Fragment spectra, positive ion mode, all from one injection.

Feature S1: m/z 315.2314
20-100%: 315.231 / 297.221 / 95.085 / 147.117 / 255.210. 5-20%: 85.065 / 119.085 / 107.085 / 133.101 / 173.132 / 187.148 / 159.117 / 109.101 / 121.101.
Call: Composition C21H31O2+; not identified further. Class: Steroids and steroid derivatives. Elutes at 303 s.
Fragment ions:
m/z 315.231 C21H31O2+ precursor
m/z 297.221 C21H29O+ (loss of H2O)
m/z 255.210 C19H27+ (loss of C2H4O2)
m/z 187.148 C14H19+ (loss of C7H12O2)
m/z 173.132 C13H17+ (loss of C8H14O2)
m/z 159.117 C12H15+ (loss of C9H16O2)
m/z 147.117 C11H15+ (loss of C10H16O2)
m/z 133.101 C10H13+ (loss of C11H18O2)
m/z 121.101 C9H13+ (loss of C12H18O2)
m/z 119.085 C9H11+ (loss of C12H20O2)
m/z 109.101 C8H13+
m/z 107.085 C8H11+
m/z 95.085 C7H11+
m/z 85.065 C5H9O+

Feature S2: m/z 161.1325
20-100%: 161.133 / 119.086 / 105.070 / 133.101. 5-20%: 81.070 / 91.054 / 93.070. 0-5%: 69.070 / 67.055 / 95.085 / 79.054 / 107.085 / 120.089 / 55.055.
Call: Composition C12H17+; not identified further. Elutes at 345 s.
Fragment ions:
m/z 161.133 C12H17+ precursor
m/z 133.101 C10H13+ (loss of C2H4)
m/z 119.086 C9H11+ (loss of C3H6)
m/z 107.085 C8H11+ (loss of C4H6)
m/z 105.070 C8H9+ (loss of C4H8)
m/z 95.085 C7H11+ (loss of C5H6)
m/z 93.070 C7H9+ (loss of C5H8)
m/z 91.054 C7H7+ (loss of C5H10)
m/z 81.070 C6H9+ (loss of C6H8)
m/z 79.054 C6H7+ (loss of C6H10)
m/z 69.070 C5H9+ (loss of C7H8)
m/z 67.055 C5H7+ (loss of C7H10)
m/z 55.055 C4H7+ (loss of C8H10)

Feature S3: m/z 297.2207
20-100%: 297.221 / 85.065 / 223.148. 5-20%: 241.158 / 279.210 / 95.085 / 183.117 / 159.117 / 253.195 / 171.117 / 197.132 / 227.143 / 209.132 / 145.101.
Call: Composition C21H29O+; not identified further. Co-elutes with S1, which gives this ion as a fragment: possibly formed in the source. Elutes at 303 s.
Fragment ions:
m/z 297.221 C21H29O+ precursor
m/z 279.210 C21H27+ (loss of H2O)
m/z 253.195 C19H25+ (loss of C2H4O)
m/z 241.158 C17H21O+ (loss of C4H8)
m/z 227.143 C16H19O+ (loss of C5H10)
m/z 223.148 C17H19+ (loss of C4H10O)
m/z 209.132 C16H17+ (loss of C5H12O)
m/z 197.132 C15H17+ (loss of C6H12O)
m/z 183.117 C14H15+ (loss of C7H14O)
m/z 171.117 C13H15+ (loss of C8H14O)
m/z 159.117 C12H15+ (loss of C9H14O)
m/z 145.101 C11H13+ (loss of C10H16O)
m/z 95.085 C7H11+
m/z 85.065 C5H9O+

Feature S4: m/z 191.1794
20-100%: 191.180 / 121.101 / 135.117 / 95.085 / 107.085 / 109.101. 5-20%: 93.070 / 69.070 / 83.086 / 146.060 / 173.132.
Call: Composition C14H23+; not identified further. Elutes at 339 s.
Fragment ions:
m/z 191.180 C14H23+ precursor
m/z 135.117 C10H15+ (loss of C4H8)
m/z 121.101 C9H13+ (loss of C5H10)
m/z 109.101 C8H13+ (loss of C6H10)
m/z 107.085 C8H11+ (loss of C6H12)
m/z 95.085 C7H11+ (loss of C7H12)
m/z 93.070 C7H9+ (loss of C7H14)
m/z 83.086 C6H11+ (loss of C8H12)
m/z 69.070 C5H9+ (loss of C9H14)

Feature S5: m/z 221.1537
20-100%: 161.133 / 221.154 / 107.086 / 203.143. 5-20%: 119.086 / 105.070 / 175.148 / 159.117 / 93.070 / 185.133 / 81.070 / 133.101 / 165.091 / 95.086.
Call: Composition C14H21O2+; not identified further. Elutes at 344 s.
Fragment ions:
m/z 221.154 C14H21O2+ precursor
m/z 203.143 C14H19O+ (loss of H2O)
m/z 185.133 C14H17+ (loss of 2 H2O)
m/z 175.148 C13H19+ (loss of CH2O2)
m/z 165.091 C10H13O2+ (loss of C4H8)
m/z 161.133 C12H17+ (loss of C2H4O2)
m/z 159.117 C12H15+ (loss of C2H6O2)
m/z 133.101 C10H13+ (loss of C4H8O2)
m/z 119.086 C9H11+ (loss of C5H10O2)
m/z 107.086 C8H11+ (loss of C6H10O2)
m/z 105.070 C8H9+ (loss of C6H12O2)
m/z 95.086 C7H11+ (loss of C7H10O2)
m/z 93.070 C7H9+ (loss of C7H12O2)
m/z 81.070 C6H9+ (loss of C8H12O2)

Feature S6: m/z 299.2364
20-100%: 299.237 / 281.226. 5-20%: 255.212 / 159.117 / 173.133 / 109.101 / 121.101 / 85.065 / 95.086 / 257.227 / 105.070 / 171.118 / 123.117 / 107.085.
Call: Composition C21H31O+; not identified further. Elutes at 293 s.
Fragment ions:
m/z 299.237 C21H31O+ precursor
m/z 281.226 C21H29+ (loss of H2O)
m/z 257.227 C19H29+ (loss of C2H2O)
m/z 173.133 C13H17+ (loss of C8H14O)
m/z 171.118 C13H15+ (loss of C8H16O)
m/z 159.117 C12H15+ (loss of C9H16O)
m/z 123.117 C9H15+ (loss of C12H16O)
m/z 121.101 C9H13+ (loss of C12H18O)
m/z 109.101 C8H13+ (loss of C13H18O)
m/z 107.085 C8H11+ (loss of C13H20O)
m/z 105.070 C8H9+ (loss of C13H22O)
m/z 95.086 C7H11+
m/z 85.065 C5H9O+
Ranked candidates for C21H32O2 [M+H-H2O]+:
0.22 5beta-pregnan-3,20-dione, CC(=O)C1CCC2C3CCC4CC(=O)CCC4(C)C3CCC12C
0.07 CC(=O)C1CCC2C3CC=C4CCCCC4(C)C3C(O)CC12C
0.03 CC(=O)C1CCC2C3CCC4CC=CCC4(C)C3CC(O)C12C (in silico)
0.68 something else

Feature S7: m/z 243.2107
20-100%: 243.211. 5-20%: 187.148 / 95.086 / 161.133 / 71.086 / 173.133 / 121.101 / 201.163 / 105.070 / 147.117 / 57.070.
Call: Composition C18H27+; not identified further. Elutes at 327 s.
Fragment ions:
m/z 243.211 C18H27+ precursor
m/z 201.163 C15H21+ (loss of C3H6)
m/z 187.148 C14H19+ (loss of C4H8)
m/z 173.133 C13H17+ (loss of C5H10)
m/z 161.133 C12H17+ (loss of C6H10)
m/z 147.117 C11H15+ (loss of C7H12)
m/z 121.101 C9H13+ (loss of C9H14)
m/z 105.070 C8H9+ (loss of C10H18)
m/z 95.086 C7H11+ (loss of C11H16)
m/z 71.086 C5H11+ (loss of C13H16)
m/z 57.070 C4H9+ (loss of C14H18)

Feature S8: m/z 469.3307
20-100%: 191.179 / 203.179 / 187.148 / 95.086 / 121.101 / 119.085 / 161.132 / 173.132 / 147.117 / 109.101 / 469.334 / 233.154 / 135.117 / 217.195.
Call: Unknown. Elutes at 324 s.

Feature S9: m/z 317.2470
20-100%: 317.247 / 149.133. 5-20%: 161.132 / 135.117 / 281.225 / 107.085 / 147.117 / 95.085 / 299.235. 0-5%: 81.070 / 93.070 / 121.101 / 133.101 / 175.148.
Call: Ion C21H33O2+, likely [M+H]+ of C21H32O2; structure open. Elutes at 307 s.
Fragment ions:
m/z 317.247 C21H33O2+ precursor
m/z 175.148 C13H19+ (loss of C8H14O2)
m/z 161.132 C12H17+ (loss of C9H16O2)
m/z 149.133 C11H17+ (loss of C10H16O2)
m/z 147.117 C11H15+ (loss of C10H18O2)
m/z 135.117 C10H15+ (loss of C11H18O2)
m/z 133.101 C10H13+ (loss of C11H20O2)
m/z 121.101 C9H13+ (loss of C12H20O2)
m/z 107.085 C8H11+
m/z 95.085 C7H11+
m/z 93.070 C7H9+
m/z 81.070 C6H9+
Ranked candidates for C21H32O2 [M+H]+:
0.21 CC(=O)C1=CCC2C3CCC4CC(O)CCC4(C)C3CCC12C
0.10 pregn-20-yne-3,17-diol, (3alpha,5beta,17alpha)-, C#CC1(O)CCC2C3CCC4CC(O)CCC4(C)C3CCC21C
0.04 CC=C1CCC2C3CCC4CC(O)CCC4(C)C3C(=O)CC12C
0.04 Aglawone, CC=C1C(=O)CC2C3CCC4CC(O)CCC4(C)C3CCC12C
0.61 something else

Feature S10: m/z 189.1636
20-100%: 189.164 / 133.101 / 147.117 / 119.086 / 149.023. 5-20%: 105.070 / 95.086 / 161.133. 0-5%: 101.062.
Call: Composition C14H21+; not identified further. Elutes at 328 s.
Fragment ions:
m/z 189.164 C14H21+ precursor
m/z 161.133 C12H17+ (loss of C2H4)
m/z 147.117 C11H15+ (loss of C3H6)
m/z 133.101 C10H13+ (loss of C4H8)
m/z 119.086 C9H11+ (loss of C5H10)
m/z 105.070 C8H9+ (loss of C6H12)
m/z 95.086 C7H11+ (loss of C7H10)

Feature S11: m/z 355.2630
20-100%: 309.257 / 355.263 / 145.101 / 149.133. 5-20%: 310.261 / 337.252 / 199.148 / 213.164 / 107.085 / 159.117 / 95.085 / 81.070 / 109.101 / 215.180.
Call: Composition C24H35O2+; not identified further. Class: Steroids and steroid derivatives. Elutes at 326 s.
Fragment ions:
m/z 355.263 C24H35O2+ precursor
m/z 337.252 C24H33O+ (loss of H2O)
m/z 309.257 C23H33+ (loss of CH2O2)
m/z 215.180 C16H23+ (loss of C8H12O2)
m/z 213.164 C16H21+ (loss of C8H14O2)
m/z 199.148 C15H19+ (loss of C9H16O2)
m/z 159.117 C12H15+ (loss of C12H20O2)
m/z 149.133 C11H17+
m/z 145.101 C11H13+
m/z 109.101 C8H13+
m/z 107.085 C8H11+
m/z 95.085 C7H11+
m/z 81.070 C6H9+

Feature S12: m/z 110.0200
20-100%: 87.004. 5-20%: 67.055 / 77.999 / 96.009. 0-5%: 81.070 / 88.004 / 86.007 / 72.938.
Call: No confident match or formula. Elutes at 313 s.

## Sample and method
Organism or sample type: Rattus norvegicus
MS platform: Q Exactive
This injection: setting: site MI; material: cecum; method: C18 reverse phase, positive mode, Q Exactive; extract: 50% MeOH
Dataset: CMI - SEED - Cecum Metabolomics
